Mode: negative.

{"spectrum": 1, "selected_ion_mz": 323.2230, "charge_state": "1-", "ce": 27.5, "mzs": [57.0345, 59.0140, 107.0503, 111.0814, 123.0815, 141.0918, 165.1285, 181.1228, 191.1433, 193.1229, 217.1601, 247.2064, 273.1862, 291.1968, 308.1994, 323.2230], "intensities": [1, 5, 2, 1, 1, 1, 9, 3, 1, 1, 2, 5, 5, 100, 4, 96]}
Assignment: Ion C19H31O4-, likely [M-H]- of C19H32O4; structure open. Confidence 0.97.
Fragment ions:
  m/z 59.0140 C2H3O2-
  m/z 165.1285 C11H17O-
  m/z 247.2064 C17H27O- loss of C2H4O3
  m/z 273.1862 C18H25O2- loss of CH6O2
  m/z 291.1968 C18H27O3- loss of CH4O
  m/z 323.2230 C19H31O4- precursor

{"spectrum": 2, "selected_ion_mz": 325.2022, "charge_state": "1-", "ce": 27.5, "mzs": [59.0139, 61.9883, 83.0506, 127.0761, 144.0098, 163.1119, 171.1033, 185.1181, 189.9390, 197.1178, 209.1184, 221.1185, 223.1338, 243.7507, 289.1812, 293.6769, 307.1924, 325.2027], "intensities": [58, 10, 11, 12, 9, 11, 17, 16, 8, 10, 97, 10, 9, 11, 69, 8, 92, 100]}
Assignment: Ion formula C18H29O5-; adduct and structure open. Confidence 1.00.
Fragment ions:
  m/z 59.0139 C2H3O2-
  m/z 83.0506 C5H7O-
  m/z 127.0761 C7H11O2-
  m/z 171.1033 C9H15O3-
  m/z 185.1181 C10H17O3-
  m/z 197.1178 C11H17O3-
  m/z 209.1184 C12H17O3-
  m/z 221.1185 C13H17O3-
  m/z 223.1338 C13H19O3-
  m/z 289.1812 C18H25O3- loss of 2 H2O
  m/z 307.1924 C18H27O4- loss of H2O
  m/z 325.2027 C18H29O5- precursor

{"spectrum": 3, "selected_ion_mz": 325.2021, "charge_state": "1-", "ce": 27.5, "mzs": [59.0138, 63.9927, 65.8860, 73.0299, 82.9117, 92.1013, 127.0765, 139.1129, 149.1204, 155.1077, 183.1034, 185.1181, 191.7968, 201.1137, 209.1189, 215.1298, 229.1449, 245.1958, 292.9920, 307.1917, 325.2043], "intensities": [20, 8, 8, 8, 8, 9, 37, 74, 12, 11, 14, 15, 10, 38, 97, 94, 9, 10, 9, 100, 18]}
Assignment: Ion formula C18H29O5-; adduct and structure open. Confidence 1.00.
Fragment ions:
  m/z 59.0138 C2H3O2-
  m/z 73.0299 C3H5O2-
  m/z 127.0765 C7H11O2-
  m/z 139.1129 C9H15O-
  m/z 155.1077 C9H15O2-
  m/z 183.1034 C10H15O3-
  m/z 185.1181 C10H17O3-
  m/z 201.1137 C10H17O4-
  m/z 209.1189 C12H17O3-
  m/z 215.1298 C11H19O4-
  m/z 229.1449 C12H21O4- loss of C6H8O
  m/z 307.1917 C18H27O4- loss of H2O
  m/z 325.2043 C18H29O5- precursor

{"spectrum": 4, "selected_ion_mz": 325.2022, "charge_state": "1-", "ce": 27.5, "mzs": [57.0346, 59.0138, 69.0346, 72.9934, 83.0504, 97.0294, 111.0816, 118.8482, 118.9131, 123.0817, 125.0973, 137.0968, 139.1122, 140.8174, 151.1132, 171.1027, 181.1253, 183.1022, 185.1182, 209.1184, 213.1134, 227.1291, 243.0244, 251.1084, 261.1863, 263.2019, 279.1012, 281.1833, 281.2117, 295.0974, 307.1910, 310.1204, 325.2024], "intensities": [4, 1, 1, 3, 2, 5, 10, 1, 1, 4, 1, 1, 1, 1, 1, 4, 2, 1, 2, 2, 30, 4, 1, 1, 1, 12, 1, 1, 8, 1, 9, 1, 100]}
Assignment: Ion formula C18H29O5-; adduct and structure open. Confidence 0.99.
Fragment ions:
  m/z 57.0346 C3H5O-
  m/z 59.0138 C2H3O2-
  m/z 69.0346 C4H5O-
  m/z 72.9934 C2HO3-
  m/z 83.0504 C5H7O-
  m/z 97.0294 C5H5O2-
  m/z 111.0816 C7H11O-
  m/z 123.0817 C8H11O-
  m/z 137.0968 C9H13O-
  m/z 151.1132 C10H15O-
  m/z 171.1027 C9H15O3-
  m/z 183.1022 C10H15O3-
  m/z 185.1182 C10H17O3-
  m/z 209.1184 C12H17O3-
  m/z 213.1134 C11H17O4-
  m/z 227.1291 C12H19O4- loss of C6H10O
  m/z 261.1863 C17H25O2- loss of CH2O2 + H2O
  m/z 263.2019 C17H27O2- loss of CH2O3
  m/z 281.2117 C17H29O3- loss of CO2
  m/z 307.1910 C18H27O4- loss of H2O
  m/z 325.2024 C18H29O5- precursor

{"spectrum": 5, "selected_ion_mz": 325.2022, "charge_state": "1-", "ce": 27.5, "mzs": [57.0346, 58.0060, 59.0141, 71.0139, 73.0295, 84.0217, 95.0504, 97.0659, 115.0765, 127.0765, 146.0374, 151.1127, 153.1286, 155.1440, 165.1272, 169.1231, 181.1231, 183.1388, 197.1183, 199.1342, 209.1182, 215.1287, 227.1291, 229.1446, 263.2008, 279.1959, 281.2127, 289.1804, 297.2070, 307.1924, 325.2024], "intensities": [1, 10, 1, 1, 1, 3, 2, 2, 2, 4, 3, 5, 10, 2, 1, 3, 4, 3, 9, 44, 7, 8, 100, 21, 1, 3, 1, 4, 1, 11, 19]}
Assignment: Ion formula C18H29O5-; adduct and structure open. Likely class: Fatty Acyls. Confidence 1.00.
Fragment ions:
  m/z 151.1127 C10H15O-
  m/z 153.1286 C10H17O-
  m/z 197.1183 C11H17O3-
  m/z 199.1342 C11H19O3-
  m/z 209.1182 C12H17O3-
  m/z 215.1287 C11H19O4-
  m/z 227.1291 C12H19O4- loss of C6H10O
  m/z 229.1446 C12H21O4- loss of C6H8O
  m/z 289.1804 C18H25O3- loss of 2 H2O
  m/z 307.1924 C18H27O4- loss of H2O
  m/z 325.2024 C18H29O5- precursor

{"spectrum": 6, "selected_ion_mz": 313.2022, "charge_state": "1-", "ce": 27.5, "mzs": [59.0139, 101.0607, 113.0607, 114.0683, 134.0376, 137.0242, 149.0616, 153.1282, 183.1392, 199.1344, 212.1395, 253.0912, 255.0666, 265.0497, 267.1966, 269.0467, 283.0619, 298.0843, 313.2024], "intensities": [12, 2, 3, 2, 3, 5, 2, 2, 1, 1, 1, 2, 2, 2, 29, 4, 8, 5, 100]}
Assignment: Ion formula C17H29O5-; adduct and structure open. Confidence 0.99.
Fragment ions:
  m/z 59.0139 C2H3O2-
  m/z 101.0607 C5H9O2-
  m/z 113.0607 C6H9O2-
  m/z 137.0242 C7H5O3-
  m/z 149.0616 C9H9O2-
  m/z 153.1282 C10H17O-
  m/z 183.1392 C11H19O2-
  m/z 199.1344 C11H19O3-
  m/z 267.1966 C16H27O3- loss of CH2O2
  m/z 313.2024 C17H29O5- precursor

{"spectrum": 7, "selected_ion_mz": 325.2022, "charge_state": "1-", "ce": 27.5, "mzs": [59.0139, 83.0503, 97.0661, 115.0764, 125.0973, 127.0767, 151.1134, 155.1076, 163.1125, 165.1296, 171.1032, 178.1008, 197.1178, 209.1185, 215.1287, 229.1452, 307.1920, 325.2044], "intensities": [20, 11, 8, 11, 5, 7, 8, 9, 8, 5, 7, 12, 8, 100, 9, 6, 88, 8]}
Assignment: Ion formula C18H29O5-; adduct and structure open. Confidence 1.00.
Fragment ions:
  m/z 59.0139 C2H3O2-
  m/z 83.0503 C5H7O-
  m/z 97.0661 C6H9O-
  m/z 115.0764 C6H11O2-
  m/z 125.0973 C8H13O-
  m/z 127.0767 C7H11O2-
  m/z 151.1134 C10H15O-
  m/z 155.1076 C9H15O2-
  m/z 163.1125 C11H15O-
  m/z 171.1032 C9H15O3-
  m/z 178.1008 C11H14O2-•
  m/z 197.1178 C11H17O3-
  m/z 209.1185 C12H17O3-
  m/z 215.1287 C11H19O4-
  m/z 229.1452 C12H21O4- loss of C6H8O
  m/z 307.1920 C18H27O4- loss of H2O
  m/z 325.2044 C18H29O5- precursor

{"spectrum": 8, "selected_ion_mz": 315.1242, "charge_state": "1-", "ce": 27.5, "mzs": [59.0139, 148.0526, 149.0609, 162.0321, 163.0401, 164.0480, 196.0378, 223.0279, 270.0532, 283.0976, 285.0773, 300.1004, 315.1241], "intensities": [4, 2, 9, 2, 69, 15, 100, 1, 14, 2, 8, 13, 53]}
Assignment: Ion C18H19O5-, likely [M-H]- of C18H20O5; structure open. Confidence 0.99.
Fragment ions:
  m/z 149.0609 C9H9O2-
  m/z 163.0401 C9H7O3-
  m/z 164.0480 C9H8O3-•
  m/z 196.0378 C9H8O5-•
  m/z 285.0773 C16H13O5- loss of C2H6
  m/z 300.1004 C17H16O5-•
  m/z 315.1241 C18H19O5- precursor

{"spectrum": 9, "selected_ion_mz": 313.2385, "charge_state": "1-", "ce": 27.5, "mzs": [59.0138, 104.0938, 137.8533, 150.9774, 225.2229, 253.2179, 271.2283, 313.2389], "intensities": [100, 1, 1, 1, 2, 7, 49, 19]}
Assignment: Ion C18H33O4-, likely [M-H]- of C18H34O4; structure open. Likely class: Fatty Acyls. Confidence 0.99.
Fragment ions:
  m/z 59.0138 C2H3O2-
  m/z 253.2179 C16H29O2- loss of C2H4O2
  m/z 271.2283 C16H31O3- loss of C2H2O
  m/z 313.2389 C18H33O4- precursor
Structure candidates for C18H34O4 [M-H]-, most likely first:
  11-acetyloxyhexadecanoic acid, CCCCCC(CCCCCCCCCC(=O)O)OC(C)=O 0.10
  8-acetyloxyhexadecanoic acid, CCCCCCCCC(CCCCCCC(=O)O)OC(C)=O 0.10
  7-acetyloxyhexadecanoic acid, CCCCCCCCCC(CCCCCC(=O)O)OC(C)=O 0.08
  9-acetyloxyhexadecanoic acid, CCCCCCCC(CCCCCCCC(=O)O)OC(C)=O 0.07
  other 0.65

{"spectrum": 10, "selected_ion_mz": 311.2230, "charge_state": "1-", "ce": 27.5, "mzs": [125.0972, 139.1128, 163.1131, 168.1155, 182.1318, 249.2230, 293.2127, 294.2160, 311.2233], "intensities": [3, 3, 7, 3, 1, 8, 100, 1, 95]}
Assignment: Ion formula C18H31O4-; adduct and structure open. Likely class: Fatty Acyls. Confidence 1.00.
Fragment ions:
  m/z 163.1131 C11H15O-
  m/z 249.2230 C17H29O- loss of CH2O3
  m/z 293.2127 C18H29O3- loss of H2O
  m/z 311.2233 C18H31O4- precursor

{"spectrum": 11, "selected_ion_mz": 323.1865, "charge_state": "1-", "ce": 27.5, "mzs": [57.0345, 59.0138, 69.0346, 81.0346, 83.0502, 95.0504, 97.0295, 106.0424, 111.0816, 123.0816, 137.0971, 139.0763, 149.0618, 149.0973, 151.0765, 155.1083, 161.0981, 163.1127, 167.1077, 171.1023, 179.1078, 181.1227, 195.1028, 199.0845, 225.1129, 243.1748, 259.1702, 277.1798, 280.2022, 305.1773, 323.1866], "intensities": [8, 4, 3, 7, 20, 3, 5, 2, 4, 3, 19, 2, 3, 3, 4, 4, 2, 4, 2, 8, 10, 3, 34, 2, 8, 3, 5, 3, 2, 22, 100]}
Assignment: Ion formula C18H27O5-; adduct and structure open. Confidence 1.00.
Fragment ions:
  m/z 57.0345 C3H5O-
  m/z 59.0138 C2H3O2-
  m/z 69.0346 C4H5O-
  m/z 81.0346 C5H5O-
  m/z 83.0502 C5H7O-
  m/z 95.0504 C6H7O-
  m/z 97.0295 C5H5O2-
  m/z 111.0816 C7H11O-
  m/z 123.0816 C8H11O-
  m/z 137.0971 C9H13O-
  m/z 139.0763 C8H11O2-
  m/z 149.0618 C9H9O2-
  m/z 149.0973 C10H13O-
  m/z 151.0765 C9H11O2-
  m/z 155.1083 C9H15O2-
  m/z 161.0981 C11H13O-
  m/z 163.1127 C11H15O-
  m/z 167.1077 C10H15O2-
  m/z 171.1023 C9H15O3-
  m/z 179.1078 C11H15O2-
  m/z 181.1227 C11H17O2-
  m/z 195.1028 C11H15O3-
  m/z 225.1129 C12H17O4- loss of C6H10O
  m/z 243.1748 C17H23O- loss of CH4O4
  m/z 259.1702 C17H23O2- loss of CH2O2 + H2O
  m/z 305.1773 C18H25O4- loss of H2O
  m/z 323.1866 C18H27O5- precursor

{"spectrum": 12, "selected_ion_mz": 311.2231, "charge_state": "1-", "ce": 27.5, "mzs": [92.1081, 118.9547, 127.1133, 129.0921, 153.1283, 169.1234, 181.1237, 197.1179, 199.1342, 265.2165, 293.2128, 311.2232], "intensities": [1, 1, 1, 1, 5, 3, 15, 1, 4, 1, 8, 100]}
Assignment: Ion formula C18H31O4-; adduct and structure open. Likely class: Fatty Acyls. Confidence 1.00.
Fragment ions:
  m/z 127.1133 C8H15O-
  m/z 129.0921 C7H13O2-
  m/z 153.1283 C10H17O-
  m/z 169.1234 C10H17O2-
  m/z 181.1237 C11H17O2-
  m/z 197.1179 C11H17O3-
  m/z 199.1342 C11H19O3-
  m/z 265.2165 C17H29O2- loss of CH2O2
  m/z 293.2128 C18H29O3- loss of H2O
  m/z 311.2232 C18H31O4- precursor

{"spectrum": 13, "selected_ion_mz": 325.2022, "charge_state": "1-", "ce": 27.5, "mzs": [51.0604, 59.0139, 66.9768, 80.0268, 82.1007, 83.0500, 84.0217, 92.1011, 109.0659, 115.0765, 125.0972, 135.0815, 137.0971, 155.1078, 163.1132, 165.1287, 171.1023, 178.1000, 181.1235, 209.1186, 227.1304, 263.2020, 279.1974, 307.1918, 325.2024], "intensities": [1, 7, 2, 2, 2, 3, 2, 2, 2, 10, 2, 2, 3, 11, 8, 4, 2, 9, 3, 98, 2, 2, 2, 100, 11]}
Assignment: Ion formula C18H29O5-; adduct and structure open. Likely class: Fatty Acyls. Confidence 1.00.
Fragment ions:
  m/z 59.0139 C2H3O2-
  m/z 115.0765 C6H11O2-
  m/z 155.1078 C9H15O2-
  m/z 163.1132 C11H15O-
  m/z 165.1287 C11H17O-
  m/z 209.1186 C12H17O3-
  m/z 307.1918 C18H27O4- loss of H2O
  m/z 325.2024 C18H29O5- precursor

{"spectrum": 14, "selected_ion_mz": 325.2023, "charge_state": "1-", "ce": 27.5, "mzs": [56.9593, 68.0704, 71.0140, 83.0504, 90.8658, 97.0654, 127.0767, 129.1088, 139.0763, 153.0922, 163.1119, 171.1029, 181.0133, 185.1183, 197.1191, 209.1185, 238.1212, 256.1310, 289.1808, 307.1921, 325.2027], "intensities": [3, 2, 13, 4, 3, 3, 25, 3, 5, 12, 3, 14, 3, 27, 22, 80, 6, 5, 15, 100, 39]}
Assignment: Ion formula C18H29O5-; adduct and structure open. Confidence 1.00.
Fragment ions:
  m/z 71.0140 C3H3O2-
  m/z 83.0504 C5H7O-
  m/z 127.0767 C7H11O2-
  m/z 139.0763 C8H11O2-
  m/z 153.0922 C9H13O2-
  m/z 171.1029 C9H15O3-
  m/z 185.1183 C10H17O3-
  m/z 197.1191 C11H17O3-
  m/z 209.1185 C12H17O3-
  m/z 289.1808 C18H25O3- loss of 2 H2O
  m/z 307.1921 C18H27O4- loss of H2O
  m/z 325.2027 C18H29O5- precursor

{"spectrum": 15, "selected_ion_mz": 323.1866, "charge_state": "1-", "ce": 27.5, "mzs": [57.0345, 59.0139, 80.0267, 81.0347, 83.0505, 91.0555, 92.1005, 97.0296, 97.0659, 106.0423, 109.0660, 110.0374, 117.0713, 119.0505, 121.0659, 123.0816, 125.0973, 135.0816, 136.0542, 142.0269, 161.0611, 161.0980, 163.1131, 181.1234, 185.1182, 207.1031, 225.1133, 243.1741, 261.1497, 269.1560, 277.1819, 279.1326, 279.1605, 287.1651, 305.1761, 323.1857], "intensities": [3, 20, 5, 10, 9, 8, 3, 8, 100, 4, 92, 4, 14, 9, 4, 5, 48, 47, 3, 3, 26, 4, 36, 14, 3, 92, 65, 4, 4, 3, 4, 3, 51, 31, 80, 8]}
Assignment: Ion formula C18H27O5-; adduct and structure open. Confidence 1.00.
Fragment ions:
  m/z 59.0139 C2H3O2-
  m/z 81.0347 C5H5O-
  m/z 83.0505 C5H7O-
  m/z 91.0555 C7H7-
  m/z 97.0296 C5H5O2-
  m/z 97.0659 C6H9O-
  m/z 109.0660 C7H9O-
  m/z 117.0713 C9H9-
  m/z 119.0505 C8H7O-
  m/z 121.0659 C8H9O-
  m/z 123.0816 C8H11O-
  m/z 125.0973 C8H13O-
  m/z 135.0816 C9H11O-
  m/z 161.0611 C10H9O2-
  m/z 163.1131 C11H15O-
  m/z 181.1234 C11H17O2-
  m/z 207.1031 C12H15O3-
  m/z 225.1133 C12H17O4- loss of C6H10O
  m/z 279.1605 C16H23O4- loss of C2H4O
  m/z 287.1651 C18H23O3- loss of 2 H2O
  m/z 305.1761 C18H25O4- loss of H2O
  m/z 323.1857 C18H27O5- precursor

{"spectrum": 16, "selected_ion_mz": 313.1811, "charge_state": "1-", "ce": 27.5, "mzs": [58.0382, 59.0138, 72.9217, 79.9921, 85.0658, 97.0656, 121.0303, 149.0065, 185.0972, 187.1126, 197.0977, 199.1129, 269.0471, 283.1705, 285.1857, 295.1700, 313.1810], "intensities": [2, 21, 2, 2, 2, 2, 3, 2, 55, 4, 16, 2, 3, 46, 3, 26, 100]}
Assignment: Ion C20H25O3-, likely [M-H]- of C20H26O3; structure open. Confidence 0.99.
Fragment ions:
  m/z 59.0138 C2H3O2-
  m/z 121.0303 C7H5O2-
  m/z 185.0972 C13H13O-
  m/z 187.1126 C13H15O-
  m/z 197.0977 C14H13O-
  m/z 199.1129 C14H15O-
  m/z 283.1705 C19H23O2- loss of CH2O
  m/z 285.1857 C19H25O2- loss of CO
  m/z 295.1700 C20H23O2- loss of H2O
  m/z 313.1810 C20H25O3- precursor

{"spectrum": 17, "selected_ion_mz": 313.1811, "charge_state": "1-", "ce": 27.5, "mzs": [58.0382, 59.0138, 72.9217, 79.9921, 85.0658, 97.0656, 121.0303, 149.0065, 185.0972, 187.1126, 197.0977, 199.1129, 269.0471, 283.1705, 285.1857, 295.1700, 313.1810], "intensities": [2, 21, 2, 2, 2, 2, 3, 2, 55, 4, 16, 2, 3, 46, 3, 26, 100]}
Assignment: Ion C20H25O3-, likely [M-H]- of C20H26O3; structure open. Confidence 0.99.
Fragment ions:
  m/z 59.0138 C2H3O2-
  m/z 121.0303 C7H5O2-
  m/z 185.0972 C13H13O-
  m/z 187.1126 C13H15O-
  m/z 197.0977 C14H13O-
  m/z 199.1129 C14H15O-
  m/z 283.1705 C19H23O2- loss of CH2O
  m/z 285.1857 C19H25O2- loss of CO
  m/z 295.1700 C20H23O2- loss of H2O
  m/z 313.1810 C20H25O3- precursor

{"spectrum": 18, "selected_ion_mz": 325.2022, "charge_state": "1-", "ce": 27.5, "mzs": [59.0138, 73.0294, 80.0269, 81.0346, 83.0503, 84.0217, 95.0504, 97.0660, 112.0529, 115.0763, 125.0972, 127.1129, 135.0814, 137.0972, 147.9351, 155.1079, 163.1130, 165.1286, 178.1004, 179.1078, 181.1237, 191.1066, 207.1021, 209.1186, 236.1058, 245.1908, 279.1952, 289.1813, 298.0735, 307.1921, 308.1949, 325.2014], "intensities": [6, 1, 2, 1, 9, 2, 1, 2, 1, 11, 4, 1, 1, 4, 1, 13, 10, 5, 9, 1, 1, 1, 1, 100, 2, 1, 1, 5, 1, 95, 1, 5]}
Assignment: Ion formula C18H29O5-; adduct and structure open. Likely class: Fatty Acyls. Confidence 1.00.
Fragment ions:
  m/z 59.0138 C2H3O2-
  m/z 83.0503 C5H7O-
  m/z 115.0763 C6H11O2-
  m/z 125.0972 C8H13O-
  m/z 155.1079 C9H15O2-
  m/z 163.1130 C11H15O-
  m/z 165.1286 C11H17O-
  m/z 209.1186 C12H17O3-
  m/z 289.1813 C18H25O3- loss of 2 H2O
  m/z 307.1921 C18H27O4- loss of H2O
  m/z 325.2014 C18H29O5- precursor

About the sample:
Organism listed for the study: Cycas revoluta
Instrument: Q Exactive
Study: Reference metabolome of Cycas revoluta, several tissues, redundant spectra removed
